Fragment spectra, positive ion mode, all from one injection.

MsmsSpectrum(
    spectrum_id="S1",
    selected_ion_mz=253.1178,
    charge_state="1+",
    msms=[(133.0759, 9, "C8H9N2+ (C4H8O4 lost)"), (145.0756, 7, "C9H9N2+ (C3H8O4 lost)"), (146.0829, 9), (147.0915, 80, "C9H11N2+ (C3H6O4 lost)"), (148.0977, 10), (161.1072, 100, "C10H13N2+ (C2H4O4 lost)"), (162.1136, 24), (163.1205, 6), (165.1008, 13), (175.0853, 17), (189.1024, 20, "C11H13N2O+ (CH2O2 + H2O lost)"), (193.0969, 10, "C10H13N2O2+ (C2H4O2 lost)"), (207.1120, 57, "C11H15N2O2+ (CH2O2 lost)"), (208.1143, 8), (217.0967, 18, "C12H13N2O2+ (2 H2O lost)"), (235.1066, 93, "C12H15N2O3+ (H2O lost)"), (236.1118, 11), (253.1163, 5, "precursor")]
)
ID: Ion C12H17N2O4+, likely [M+H]+ of C12H16N2O4; structure open. Retention time: 3.5 min.
Possible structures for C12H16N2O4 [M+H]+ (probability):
  3-ethyl-2,5-pyrazinedipropanoic acid, CCc1nc(CCC(=O)O)cnc1CCC(=O)O 43%
  Cc1nc(CCC(=O)O)c(C)nc1CCC(=O)O 11%
  O=C(O)CCCc1cnc(CCCC(=O)O)cn1 (in silico) 3%
  not listed 43%

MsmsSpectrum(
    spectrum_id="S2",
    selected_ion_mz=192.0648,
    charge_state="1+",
    msms=[(107.0479, 4), (118.0662, 12), (123.0915, 4), (124.1168, 3), (128.0490, 100, "C9H6N+ (CH2O2 + H2O lost)"), (129.0491, 11), (129.0856, 3), (132.0452, 6, "C8H6NO+ (C2H4O2 lost)"), (144.0787, 3), (146.0595, 79, "C9H8NO+ (CH2O2 lost)"), (147.0631, 8), (150.1240, 4), (156.0650, 3), (159.0435, 4), (162.0527, 4), (162.1002, 3), (164.0459, 3), (165.0211, 4)]
)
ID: The ion is C10H10NO3+. Another ion of the same compound would help confirm this. Retention time: 2.7 min.

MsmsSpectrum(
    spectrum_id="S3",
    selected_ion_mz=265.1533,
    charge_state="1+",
    msms=[(103.0545, 12, "C8H7+ (C6H14N2O3 lost)"), (120.0811, 100, "C8H10N+ (C6H11NO3 lost)"), (121.0836, 9), (133.0776, 3), (148.0750, 17, "C9H10NO+ (C5H11NO2 lost)"), (166.0861, 4), (180.1019, 28, "C10H14NO2+ (C4H7NO lost)"), (204.0634, 4), (205.1086, 3), (220.1321, 4, "C13H18NO2+ (CH3NO lost)"), (221.1289, 11, "C12H17N2O2+ (C2H4O lost)"), (263.1355, 4), (265.1502, 6)]
)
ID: Ion C14H21N2O3+, likely [M+H]+ of C14H20N2O3; structure open. Retention time: 1.7 min.

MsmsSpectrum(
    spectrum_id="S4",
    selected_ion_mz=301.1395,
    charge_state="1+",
    msms=[(136.0388, 6, "C7H6NO2+ (C6H15NO4 lost)"), (152.0712, 7, "C8H10NO2+ (C5H11NO4 lost)"), (154.0504, 12, "C7H8NO3+ (C6H13NO3 lost)"), (165.0659, 8, "C8H9N2O2+ (C5H12O4 lost)"), (180.0663, 5, "C9H10NO3+ (C4H11NO3 lost)"), (180.1047, 5), (181.0968, 5, "C9H13N2O2+ (C4H8O4 lost)"), (193.0968, 19, "C10H13N2O2+ (C3H8O4 lost)"), (211.1073, 7, "C10H15N2O3+ (C3H6O3 lost)"), (213.0865, 100, "C9H13N2O4+ (C4H8O2 lost)"), (214.0905, 9), (237.0865, 12, "C11H13N2O4+ (C2H8O2 lost)"), (242.1251, 29, "C11H18N2O4+•"), (243.1288, 6), (257.0759, 17, "C10H13N2O6+ (C3H8 lost)"), (286.1155, 13, "C12H18N2O6+•"), (299.1610, 9), (301.1383, 54, "precursor")]
)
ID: Ion C13H21N2O6+, likely [M+H]+ of C13H20N2O6; structure open. Class: Carboxylic acids and derivatives. Retention time: 0.4 min.
Possible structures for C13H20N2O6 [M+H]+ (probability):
  COC1=C(NC=CCO)CC(O)(CO)CC1=NCC(=O)O (in silico) 8%
  CC=CNC1=C(OC)C(=NCC(=O)O)C(O)C(O)(CO)C1 (in silico) 3%
  not listed 89%

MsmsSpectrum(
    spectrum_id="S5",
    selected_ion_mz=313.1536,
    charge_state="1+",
    msms=[(103.0533, 17, "C8H7+"), (118.0599, 8), (120.0808, 100, "C8H10N+ (C10H11NO3 lost)"), (121.0833, 15), (126.0903, 10, "C7H12NO+ (C11H9NO2 lost)"), (137.0257, 10), (148.0800, 8), (162.0925, 9), (167.0876, 8), (175.1208, 8), (180.1020, 9, "C10H14NO2+ (C8H7NO lost)"), (194.1154, 9), (197.0605, 14, "C13H9O2+ (C5H12N2O lost)"), (198.0631, 9), (215.0691, 8, "C13H11O3+ (C5H10N2 lost)"), (225.0553, 8, "C14H9O3+ (C4H12N2 lost)"), (243.0652, 16), (267.1818, 13)]
)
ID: Ion C18H21N2O3+, likely [M+H]+ of C18H20N2O3; structure open. Class: Carboxylic acids and derivatives. Retention time: 3.7 min.
Possible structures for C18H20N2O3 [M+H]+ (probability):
  Phe-Phe, NC(Cc1ccccc1)C(=O)NC(Cc1ccccc1)C(=O)O 35%
  Cc1ccc(NC(=O)NC(Cc2ccccc2)C(=O)O)cc1C 10%
  not listed 55%

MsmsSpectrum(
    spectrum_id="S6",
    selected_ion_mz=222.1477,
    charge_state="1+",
    msms=[(101.0598, 15, "C5H9O2+ (C8H11N lost)"), (106.0652, 17, "C7H8N+ (C6H12O2 lost)"), (107.0523, 10), (107.0735, 69, "C7H9N+•"), (120.0803, 18, "C8H10N+ (C5H10O2 lost)"), (122.0962, 100, "C8H12N+ (C5H8O2 lost)"), (125.0725, 10), (135.1033, 11, "C9H13N+•"), (136.0717, 14), (161.1061, 36), (163.0663, 10), (164.0744, 13), (175.0831, 11), (176.1041, 14), (177.1393, 17), (205.1324, 15), (207.1094, 20), (222.1476, 99, "precursor")]
)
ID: The ion is C13H20NO2+. Retention time: 1.1 min.

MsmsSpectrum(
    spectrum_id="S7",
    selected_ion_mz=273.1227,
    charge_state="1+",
    msms=[(103.0542, 7, "C8H7+ (C7H10N2O3 lost)"), (107.0589, 3), (118.0534, 9), (131.0494, 6, "C9H7O+ (C6H10N2O2 lost)"), (155.0863, 7, "C12H11+ (C3H6N2O3 lost)"), (167.0727, 5), (181.0882, 5), (182.0951, 7), (183.0972, 3), (209.1066, 100, "C14H13N2+ (CH2O2 + H2O lost)"), (210.1101, 16), (255.1111, 36, "C15H15N2O2+ (H2O lost)"), (256.1139, 7)]
)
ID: Ion C15H17N2O3+, likely [M+H]+ of C15H16N2O3; structure open. Class: Carboxylic acids and derivatives. Retention time: 2.8 min.

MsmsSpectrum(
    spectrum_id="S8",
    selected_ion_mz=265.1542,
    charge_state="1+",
    msms=[(101.0593, 11, "C5H9O2+ (C9H12N2O lost)"), (120.0810, 11, "C8H10N+ (C6H11NO3 lost)"), (122.0837, 8), (123.0921, 9, "C7H11N2+ (C7H10O3 lost)"), (133.0745, 10), (136.0756, 14, "C8H10NO+ (C6H11NO2 lost)"), (145.0800, 7), (147.0923, 11, "C9H11N2+ (C5H10O3 lost)"), (163.0881, 12), (164.0709, 7, "C9H10NO2+ (C5H11NO lost)"), (165.1024, 100, "C9H13N2O+ (C5H8O2 lost)"), (166.0870, 36, "C9H12NO2+ (C5H9NO lost)"), (167.0834, 10), (168.0644, 11, "C8H10NO3+ (C6H11N lost)"), (219.1482, 7, "C13H19N2O+ (CH2O2 lost)"), (221.1219, 6), (263.1396, 10), (265.1531, 75, "precursor")]
)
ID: The ion is C14H21N2O3+. Retention time: 0.6 min.

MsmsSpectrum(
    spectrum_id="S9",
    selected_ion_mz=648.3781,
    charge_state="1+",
    msms=[(99.0449, 20, "C5H7O2+"), (111.0446, 26, "C6H7O2+"), (125.0612, 17), (131.0692, 16, "C6H11O3+"), (133.0864, 100, "C6H13O3+"), (155.0712, 54), (173.0802, 18, "C8H13O4+"), (177.1120, 58, "C8H17O4+"), (199.0961, 18, "C10H15O4+"), (217.1084, 22, "C13H15NO2+•"), (221.1374, 22, "C10H21O5+"), (261.1300, 15), (287.1490, 23, "C14H23O6+"), (305.1610, 23, "C17H23NO4+•"), (393.2095, 16), (631.3500, 79, "C28H55O15+ (NH3 lost)"), (632.3530, 29), (648.3729, 27, "precursor")]
)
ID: The ion is C28H58NO15+. Retention time: 3.9 min.

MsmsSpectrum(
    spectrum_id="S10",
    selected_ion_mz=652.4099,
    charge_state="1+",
    msms=[(133.0858, 100, "C6H13O3+"), (134.0884, 10), (168.1025, 8, "C9H14NO2+"), (175.0969, 9, "C8H15O4+"), (177.1120, 56, "C8H17O4+"), (178.1139, 8), (180.1018, 9, "C10H14NO2+"), (221.1366, 15), (265.1615, 18), (343.1640, 13, "C16H25NO7+•"), (344.1705, 26, "C16H26NO7+"), (353.2190, 10, "C19H31NO5+•"), (485.2563, 10), (591.3641, 7), (622.0339, 11), (635.3814, 39, "C28H59O15+ (NH3 lost)"), (636.3856, 16), (652.4108, 16, "precursor")]
)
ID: The ion is C28H62NO15+. Class: Organooxygen compounds. Retention time: 4.0 min.

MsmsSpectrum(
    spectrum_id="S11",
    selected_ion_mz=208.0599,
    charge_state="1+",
    msms=[(116.0493, 22, "C8H6N+ (C2H4O4 lost)"), (134.0609, 14), (144.0444, 49, "C9H6NO+ (CH2O2 + H2O lost)"), (145.0468, 4), (148.0389, 10, "C8H6NO2+ (C2H4O2 lost)"), (162.0550, 100, "C9H8NO2+ (CH2O2 lost)"), (163.0576, 15)]
)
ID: Ion C10H10NO4+, likely [M+H]+ of C10H9NO4; structure open. Retention time: 1.9 min.
Possible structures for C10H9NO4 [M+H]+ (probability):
  2-(7-hydroxy-2-oxo-1,3-dihydroindol-3-yl)acetic acid, O=C(O)CC1C(=O)Nc2c(O)cccc21 14%
  2-(6-hydroxy-2-oxo-1,3-dihydroindol-3-yl)acetic acid, O=C(O)CC1C(=O)Nc2cc(O)ccc21 5%
  2-(5-hydroxy-2-oxo-1,3-dihydroindol-3-yl)acetic acid, O=C(O)CC1C(=O)Nc2ccc(O)cc21 (in silico) 3%
  not listed 78%

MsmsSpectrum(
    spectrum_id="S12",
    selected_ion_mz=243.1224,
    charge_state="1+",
    msms=[(91.0550, 14, "C7H7+ (C5H12O5 lost)"), (105.0709, 14), (109.1007, 7, "C8H13+ (C4H6O5 lost)"), (117.0707, 14, "C9H9+ (C3H10O5 lost)"), (119.0863, 100, "C9H11+ (C3H8O5 lost)"), (120.0897, 7), (121.1015, 5, "C9H13+ (C3H6O5 lost)"), (133.1015, 30, "C10H13+ (C2H6O5 lost)"), (137.0964, 57, "C9H13O+ (C3H6O4 lost)"), (138.0990, 5), (143.0835, 5), (147.0800, 8, "C10H11O+ (C2H8O4 lost)"), (161.0963, 31, "C11H13O+ (CH6O4 lost)"), (162.1025, 5), (165.0916, 18, "C10H13O2+ (C2H6O3 lost)"), (168.0805, 6), (179.1066, 21, "C11H15O2+ (CH2O2 + H2O lost)"), (189.0899, 5, "C12H13O2+ (3 H2O lost)")]
)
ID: Ion C12H19O5+, likely [M+H]+ of C12H18O5; structure open. Retention time: 3.5 min.

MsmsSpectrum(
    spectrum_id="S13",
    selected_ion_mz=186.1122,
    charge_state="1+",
    msms=[(94.0638, 8), (96.0446, 17, "C5H6NO+ (C4H10O2 lost)"), (98.0967, 20, "C6H12N+ (C3H4O3 lost)"), (104.0506, 7), (108.0798, 10, "C7H10N+ (C2H6O3 lost)"), (109.0673, 12), (110.0592, 13, "C6H8NO+ (C3H8O2 lost)"), (110.0965, 17, "C7H12N+ (C2H4O3 lost)"), (116.9744, 8), (122.0613, 6), (126.0916, 100, "C7H12NO+ (C2H4O2 lost)"), (126.9659, 7), (138.0915, 16, "C8H12NO+ (CH4O2 lost)"), (143.0745, 8), (146.0580, 7), (156.1038, 10), (184.1013, 8), (186.1132, 15, "precursor")]
)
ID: The ion is C9H16NO3+. Retention time: 3.3 min.

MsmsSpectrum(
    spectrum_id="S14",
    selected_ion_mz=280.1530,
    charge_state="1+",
    msms=[(120.0807, 11, "C8H10N+ (C7H12O4 lost)"), (148.0746, 33, "C9H10NO+ (C6H12O3 lost)"), (150.0555, 5, "C8H8NO2+ (C7H14O2 lost)"), (161.1035, 7), (162.0581, 6), (166.0830, 6), (175.1160, 6), (180.1009, 100, "C10H14NO2+ (C5H8O2 lost)"), (181.1033, 19), (182.1040, 5), (186.0914, 6, "C12H12NO+ (C3H10O3 lost)"), (217.0923, 6), (218.0910, 6), (218.1193, 5), (235.1390, 6), (240.0915, 5), (261.1639, 6), (280.1524, 56, "precursor")]
)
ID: The ion is C15H22NO4+. Retention time: 2.5 min.

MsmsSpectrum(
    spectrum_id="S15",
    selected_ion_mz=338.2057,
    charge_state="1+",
    msms=[(114.0548, 54, "C5H8NO2+"), (122.0602, 20, "C7H8NO+"), (136.0753, 24, "C8H10NO+"), (142.0500, 76, "C6H8NO3+ (C11H20N2O lost)"), (150.0554, 20, "C8H8NO2+ (C9H20N2O2 lost)"), (152.0716, 29), (161.1067, 100, "C10H13N2+ (C7H15NO4 lost)"), (162.1106, 25), (163.0880, 16), (175.1218, 28, "C11H15N2+ (C6H13NO4 lost)"), (180.1022, 20, "C10H14NO2+ (C7H14N2O2 lost)"), (181.0963, 37, "C9H13N2O2+ (C8H15NO2 lost)"), (196.0964, 58, "C10H14NO3+ (C7H14N2O lost)"), (197.0796, 27), (230.1135, 20, "C9H16N3O4+ (C8H12 lost)"), (289.1555, 28, "C16H21N2O3+ (CH7NO lost)"), (320.1962, 59, "C17H26N3O3+ (H2O lost)"), (321.1983, 18)]
)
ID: Formula only (level 4): C17H27N3O4, [M+H]+. Retention time: 3.7 min.

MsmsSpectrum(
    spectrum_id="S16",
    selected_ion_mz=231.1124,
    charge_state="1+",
    msms=[(118.0657, 5, "C8H8N+ (C5H7NO2 lost)"), (130.0649, 20, "C9H8N+ indolylmethyl (quinolinium)"), (131.0712, 3), (143.0730, 50, "C10H9N+•"), (144.0786, 16), (146.0596, 11, "C9H8NO+ (C4H7NO lost)"), (154.0639, 18), (155.0684, 3), (156.0799, 14, "C11H10N+ (C2H5NO2 lost)"), (157.0878, 13, "C11H11N+•"), (158.0960, 100, "C11H12N+ (C2H3NO2 lost)"), (159.0993, 15), (167.0724, 8), (168.0803, 37, "C12H10N+ (CH5NO2 lost)"), (169.0845, 8), (170.0953, 4, "C12H12N+ (CH3NO2 lost)"), (188.0691, 6), (214.0850, 4, "C13H12NO2+ (NH3 lost)")]
)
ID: Putatively Tetrahydroharman-3-carboxylic acid (C13H14N2O2, [M+H]+): CC1NC(C(=O)O)Cc2c1[nH]c1ccccc21 Stereochemistry is not determined. Compound class: Alkaloids and derivatives / Harmala alkaloids. Retention time: 2.6 min.

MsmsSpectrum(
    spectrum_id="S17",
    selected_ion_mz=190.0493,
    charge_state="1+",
    msms=[(97.9687, 10), (116.0502, 52, "C8H6N+ (C2H2O3 lost)"), (117.0513, 10), (128.0490, 17, "C9H6N+ (CH2O3 lost)"), (128.9839, 10), (129.0541, 12), (130.0659, 22), (133.0018, 9), (144.0440, 100, "C9H6NO+ (CH2O2 lost)"), (145.0146, 10), (146.0628, 10), (146.0878, 9), (155.0672, 9), (162.0536, 96), (163.0572, 24), (169.0491, 10), (172.0398, 22, "C10H6NO2+ (H2O lost)"), (190.0483, 30, "precursor")]
)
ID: The ion is C10H8NO3+. Retention time: 1.3 min.
Possible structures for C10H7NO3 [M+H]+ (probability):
  Kynurenic acid, O=C(O)c1cc(=O)c2ccccc2[nH]1 35%
  O=Cc1ccnc2c(O)c(O)ccc12 (in silico) 3%
  not listed 62%

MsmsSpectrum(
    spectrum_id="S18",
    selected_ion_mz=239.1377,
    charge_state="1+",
    msms=[(100.1156, 3), (107.0607, 34, "C6H7N2+ (C6H12O3 lost)"), (119.0593, 9, "C7H7N2+ (C5H12O3 lost)"), (120.0798, 5, "C8H10N+ (C4H9NO3 lost)"), (121.0762, 3), (133.0787, 4), (147.0557, 4), (147.0906, 9, "C9H11N2+ (C3H8O3 lost)"), (149.1027, 4), (152.1173, 3), (175.1222, 100, "C11H15N2+ (CH2O2 + H2O lost)"), (176.1262, 16), (179.1198, 3), (197.0680, 4), (217.0390, 3), (221.1271, 63, "C12H17N2O2+ (H2O lost)"), (222.1307, 9)]
)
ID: Ion C12H19N2O3+, likely [M+H]+ of C12H18N2O3; structure open. Retention time: 2.3 min.

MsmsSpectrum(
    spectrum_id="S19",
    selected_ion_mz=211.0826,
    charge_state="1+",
    msms=[(111.0432, 12, "C6H7O2+ (C2H4N4O lost)"), (111.0916, 13, "C6H11N2+ (C2N2O3 lost)"), (121.0765, 9, "C7H9N2+ (CH2N2O3 lost)"), (124.0506, 7, "C5H6N3O+ (C3H5NO2 lost)"), (125.0578, 11, "C5H7N3O+•"), (126.0665, 52, "C5H8N3O+ (C3H3NO2 lost)"), (138.0290, 14, "C5H4N3O2+ (C3H7NO lost)"), (139.0375, 38, "C5H5N3O2+•"), (147.0907, 12), (151.0601, 13), (152.0688, 17, "C6H8N4O+•"), (153.0540, 9), (154.0604, 64, "C6H8N3O2+ (C2H3NO lost)"), (183.0873, 11, "C7H11N4O2+ (CO lost)"), (196.0584, 100, "C7H8N4O3+•"), (197.0616, 8), (209.1266, 15), (211.0826, 74, "precursor")]
)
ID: The ion is C8H11N4O3+. Retention time: 1.1 min.

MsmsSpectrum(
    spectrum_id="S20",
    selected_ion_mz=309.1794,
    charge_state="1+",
    msms=[(96.0439, 16, "C5H6NO+"), (109.0778, 13), (111.0448, 8, "C6H7O2+ (C10H18N2O2 lost)"), (134.0992, 11), (135.0916, 11, "C8H11N2+ (C8H14O4 lost)"), (139.0392, 63, "C7H7O3+ (C9H18N2O lost)"), (147.0915, 17, "C9H11N2+ (C7H14O4 lost)"), (176.0839, 8), (176.1156, 8), (181.0492, 23, "C9H9O4+ (C7H16N2 lost)"), (191.1141, 14), (193.1345, 10, "C11H17N2O+ (C5H8O3 lost)"), (195.1240, 8), (209.1278, 87, "C11H17N2O2+ (C5H8O2 lost)"), (222.0812, 9), (261.1591, 9, "C15H21N2O2+ (CH4O2 lost)"), (307.1642, 11), (309.1799, 100, "precursor")]
)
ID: Ion C16H25N2O4+, likely [M+H]+ of C16H24N2O4; structure open. Retention time: 3.1 min.

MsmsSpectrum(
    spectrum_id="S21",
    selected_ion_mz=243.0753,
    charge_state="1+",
    msms=[(142.0655, 4, "C10H8N+ (C3H3NO3 lost)"), (169.0753, 4), (170.0591, 21, "C11H8NO+ (C2H3NO2 lost)"), (179.0599, 6, "C12H7N2+ (CH2O2 + H2O lost)"), (180.0684, 3), (197.0702, 100, "C12H9N2O+ (CH2O2 lost)"), (198.0727, 11), (214.0846, 8), (215.0811, 46, "C12H11N2O2+ (CO lost)"), (216.0843, 5), (225.0650, 4, "C13H9N2O2+ (H2O lost)"), (229.1083, 4)]
)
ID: Ion C13H11N2O3+, likely [M+H]+ of C13H10N2O3; structure open. Retention time: 1.6 min.
Possible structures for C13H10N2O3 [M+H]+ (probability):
  Cc1nc(C(=O)O)cc2c1[nH]c1ccc(O)cc12 (in silico) 8%
  5-(6-hydroxy-1H-indol-3-yl)-1H-pyrrole-2-carboxylic acid, O=C(O)c1ccc(-c2c[nH]c3cc(O)ccc23)[nH]1 4%
  Cc1nc(C(=O)O)cc2c1[nH]c1cc(O)ccc12 (in silico) 3%
  5-(4-hydroxy-1H-indol-3-yl)-1H-pyrrole-2-carboxylic acid, O=C(O)c1ccc(-c2c[nH]c3cccc(O)c23)[nH]1 3%
  not listed 82%

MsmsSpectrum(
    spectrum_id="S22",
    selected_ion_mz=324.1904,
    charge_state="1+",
    msms=[(107.0597, 4, "C6H7N2+"), (120.0814, 5, "C8H10N+"), (136.0756, 6, "C8H10NO+ (C8H16N2O3 lost)"), (144.0839, 5), (161.1071, 100, "C10H13N2+ (C6H13NO4 lost)"), (162.1119, 9), (163.1208, 6), (164.0708, 5, "C9H10NO2+ (C7H16N2O2 lost)"), (179.1183, 8, "C10H15N2O+ (C6H11NO3 lost)"), (192.1120, 7, "C10H14N3O+ (C6H12O3 lost)"), (196.0952, 10), (198.1152, 5), (207.1110, 6), (210.1146, 6), (260.1759, 13, "C15H22N3O+ (CH2O2 + H2O lost)"), (306.1793, 50, "C16H24N3O3+ (H2O lost)"), (307.1830, 10), (324.1866, 9)]
)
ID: Best ion formula, uncertain: C16H26N3O4+. Retention time: 2.8 min.

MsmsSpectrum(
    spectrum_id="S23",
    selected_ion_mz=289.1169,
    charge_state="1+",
    msms=[(129.0696, 9, "C10H9+ (C5H8N2O4 lost)"), (130.0655, 9, "C9H8N+ (C6H9NO4 lost)"), (139.0413, 12), (146.0621, 11), (156.0813, 11, "C11H10N+ (C4H7NO4 lost)"), (161.1048, 18), (167.0724, 12, "C12H9N+•"), (168.0807, 24, "C12H10N+ (C3H7NO4 lost)"), (170.0964, 100, "C12H12N+ (C3H5NO4 lost)"), (171.0980, 17), (180.0793, 26), (188.0721, 12), (210.0920, 9, "C14H12NO+ (CH5NO3 lost)"), (212.0686, 10), (216.1011, 38, "C13H14NO2+ (C2H3NO2 lost)"), (224.0766, 12), (226.0847, 20, "C14H12NO2+ (CH5NO2 lost)"), (272.0915, 12, "C15H14NO4+ (NH3 lost)")]
)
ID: Ion C15H17N2O4+, likely [M+H]+ of C15H16N2O4; structure open. Retention time: 2.7 min.
Possible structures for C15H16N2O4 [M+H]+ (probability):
  O=C(O)CCC1NC(C(=O)O)Cc2c1[nH]c1ccccc21 49%
  O=C(O)CCC1(C(=O)O)NCCc2c1[nH]c1ccccc21 9%
  not listed 42%

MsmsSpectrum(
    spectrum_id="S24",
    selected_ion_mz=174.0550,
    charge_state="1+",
    msms=[(91.0563, 6), (92.0547, 4), (101.0408, 6), (102.0457, 4), (104.0490, 9, "C7H6N+ (C3H2O2 lost)"), (106.0654, 5), (113.9594, 6), (117.0582, 8), (118.0642, 16, "C8H8N+ (C2O2 lost)"), (119.0719, 4), (128.0494, 100, "C9H6N+ (CH2O2 lost)"), (129.0527, 10), (132.0441, 23, "C8H6NO+ (C2H2O lost)"), (133.0615, 4), (134.0583, 7), (146.0599, 43, "C9H8NO+ (CO lost)"), (147.0608, 6), (170.0970, 4)]
)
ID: The ion is C10H8NO2+. Class: Indoles and derivatives. Retention time: 2.9 min.
Possible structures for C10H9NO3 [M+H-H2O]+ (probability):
  (2-oxo-2,3-dihydro-1H-indol-3-yl)acetic acid, O=C(O)CC1C(O)=Nc2ccccc21 30%
  not listed 70%

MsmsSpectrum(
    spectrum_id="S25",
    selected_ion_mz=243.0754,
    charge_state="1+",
    msms=[(142.0652, 5, "C10H8N+ (C3H3NO3 lost)"), (152.0515, 3), (169.0751, 5, "C11H9N2+ (C2H2O3 lost)"), (170.0590, 19, "C11H8NO+ (C2H3NO2 lost)"), (171.0606, 3), (179.0607, 8, "C12H7N2+ (CH2O2 + H2O lost)"), (180.0588, 3), (197.0700, 100, "C12H9N2O+ (CH2O2 lost)"), (198.0747, 12), (215.0809, 44, "C12H11N2O2+ (CO lost)"), (216.0850, 4), (243.0773, 4, "precursor")]
)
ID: Ion C13H11N2O3+, likely [M+H]+ of C13H10N2O3; structure open. Retention time: 2.1 min.
Possible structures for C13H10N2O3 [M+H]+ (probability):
  Cc1nc(C(=O)O)cc2c1[nH]c1ccc(O)cc12 (in silico) 8%
  5-(6-hydroxy-1H-indol-3-yl)-1H-pyrrole-2-carboxylic acid, O=C(O)c1ccc(-c2c[nH]c3cc(O)ccc23)[nH]1 4%
  Cc1nc(C(=O)O)cc2c1[nH]c1cc(O)ccc12 (in silico) 3%
  5-(4-hydroxy-1H-indol-3-yl)-1H-pyrrole-2-carboxylic acid, O=C(O)c1ccc(-c2c[nH]c3cccc(O)c23)[nH]1 3%
  not listed 82%

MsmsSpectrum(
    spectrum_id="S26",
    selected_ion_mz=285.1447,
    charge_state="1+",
    msms=[(138.0556, 11, "C7H8NO2+ (C6H13NO3 lost)"), (149.0718, 7), (152.0572, 7), (161.0712, 7), (179.0815, 6, "C9H11N2O2+ (C4H10O3 lost)"), (193.0968, 6), (195.0770, 7), (195.1124, 11, "C10H15N2O2+ (C3H6O3 lost)"), (197.0919, 100, "C9H13N2O3+ (C4H8O2 lost)"), (198.0957, 12), (224.1147, 8), (225.1223, 7), (226.1306, 25, "C11H18N2O3+•"), (239.1015, 8, "C11H15N2O4+ (C2H6O lost)"), (241.0816, 79, "C10H13N2O5+ (C3H8 lost)"), (242.0842, 6), (270.1212, 24, "C12H18N2O5+•"), (285.1441, 45, "precursor")]
)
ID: Level 3: C13H20N2O5 | [M+H]+ | Palythene or isomer | CC=CNC1=C(OC)C(=NCC(=O)O)CC(O)(CO)C1 Alternative with the same formula: CCC=NC1=C(OC)C(=NCC(=O)O)CC(O)(CO)C1. (Organic acids and derivatives > Carboxylic acids and derivatives). Retention time: 0.4 min.

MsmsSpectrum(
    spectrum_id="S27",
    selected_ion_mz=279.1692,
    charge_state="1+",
    msms=[(103.0550, 19, "C8H7+ (C7H16N2O3 lost)"), (106.0678, 4), (115.0531, 4), (117.0685, 4), (118.0690, 3), (119.0722, 3), (120.0808, 100, "C8H10N+ (C7H13NO3 lost)"), (121.0844, 10), (130.0658, 5, "C9H8N+ (C6H15NO3 lost)"), (132.0480, 3), (136.0772, 3), (145.0742, 5), (146.0911, 3), (161.1094, 3), (166.0856, 11, "C9H12NO2+ (C6H11NO lost)"), (178.0883, 6), (180.1013, 7, "C10H14NO2+ (C5H9NO lost)"), (277.1573, 4)]
)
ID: Ion C15H23N2O3+, likely [M+H]+ of C15H22N2O3; structure open. Class: Carboxylic acids and derivatives. Retention time: 3.0 min.

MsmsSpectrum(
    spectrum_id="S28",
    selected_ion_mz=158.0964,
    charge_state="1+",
    msms=[(72.9710, 4), (89.8888, 3), (96.0438, 3), (115.0534, 18, "C9H7+ (C2H5N lost)"), (116.0612, 9), (117.0574, 11, "C8H7N+•"), (127.0496, 3), (128.0488, 3), (130.0653, 20, "C9H8N+ (C2H4 lost)"), (131.0703, 8), (141.0674, 4), (142.0657, 17, "C10H8N+ (CH4 lost)"), (143.0724, 100, "C10H9N+•"), (144.0762, 14), (145.0511, 4), (147.0835, 4), (156.0824, 11), (158.0954, 27, "precursor")]
)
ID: The ion is C11H12N+. May be an in-source fragment. Retention time: 2.6 min.

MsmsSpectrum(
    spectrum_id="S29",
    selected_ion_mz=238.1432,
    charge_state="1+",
    msms=[(101.0600, 15, "C5H9O2+ (C8H11NO lost)"), (120.0810, 98, "C8H10N+ (C5H10O3 lost)"), (122.0601, 12, "C7H8NO+ (C6H12O2 lost)"), (123.0655, 13), (124.0741, 14), (135.0924, 11), (136.0736, 14), (137.1075, 14), (138.0912, 100, "C8H12NO+ (C5H8O2 lost)"), (146.0595, 15), (146.0966, 11, "C10H12N+ (C3H8O3 lost)"), (148.0762, 13, "C9H10NO+ (C4H10O2 lost)"), (178.0884, 11), (192.0977, 14), (194.1237, 13), (195.1107, 13), (222.1134, 11, "C12H16NO3+ (CH4 lost)"), (238.1423, 73, "precursor")]
)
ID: The ion is C13H20NO3+. Retention time: 0.5 min.
Possible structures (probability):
  3-tigloyloxy-6-(2'-hydroxy)-tropane, CC=C(C)C(=O)OC1CC2C(O)C(O)C(C1)N2C as [M+H-H2O]+ 5%
  CC=C(C)C(=O)OCC1=CCC2CCC(O)N12 as [M+H]+ 4%
  7-Angelylretronecine, CC=C(C)C(=O)OC1CCN2CC=C(CO)C12 as [M+H]+ 4%
  not listed 87%

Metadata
Organism or sample type: Homo sapiens
Acquired on: maXis
Method: aqueous extract, maXis
Material: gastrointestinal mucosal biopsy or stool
Project: Human dataset
